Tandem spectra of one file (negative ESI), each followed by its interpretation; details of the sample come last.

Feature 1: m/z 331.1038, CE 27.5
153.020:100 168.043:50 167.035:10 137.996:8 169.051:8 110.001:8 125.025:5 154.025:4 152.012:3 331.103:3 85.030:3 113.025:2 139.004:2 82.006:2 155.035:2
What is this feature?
Composition C14H19O9-; not identified further.
Peak assignments: 125.025: C6H5O3-; 153.020: C7H5O4- (loss of C7H14O5); 167.035: C8H7O4- (loss of C6H12O5); 168.043: C8H8O4-•; 169.051: C8H9O4- (loss of C6H10O5); 331.103: precursor

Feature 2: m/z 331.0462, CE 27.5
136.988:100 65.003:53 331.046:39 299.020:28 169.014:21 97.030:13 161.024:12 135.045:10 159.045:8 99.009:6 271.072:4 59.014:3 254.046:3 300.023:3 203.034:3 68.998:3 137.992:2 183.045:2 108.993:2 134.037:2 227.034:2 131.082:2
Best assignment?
Ion C16H11O8-, likely [M-H]- of C16H12O8; structure open.
Peak assignments: 65.003: C4HO-; 97.030: C5H5O2-; 99.009: C4H3O3-; 135.045: C8H7O2- (loss of C8H4O6); 159.045: C10H7O2- (loss of C6H4O6); 161.024: C9H5O3- (loss of C7H6O5); 169.014: C7H5O5- (loss of C9H6O3); 331.046: precursor

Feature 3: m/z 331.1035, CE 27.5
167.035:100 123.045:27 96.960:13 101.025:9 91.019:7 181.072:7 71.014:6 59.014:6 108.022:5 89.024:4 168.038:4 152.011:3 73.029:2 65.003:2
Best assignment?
Composition C14H19O9-; not identified further. Class: Benzene and substituted derivatives.
Peak assignments: 59.014: C2H3O2-; 71.014: C3H3O2-; 89.024: C3H5O3-; 101.025: C4H5O3-; 123.045: C7H7O2-; 167.035: C8H7O4- (loss of C6H12O5); 181.072: C6H13O6- (loss of C8H6O3)

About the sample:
Study organism: Scutellaria barbata
Instrument: Q Exactive
Data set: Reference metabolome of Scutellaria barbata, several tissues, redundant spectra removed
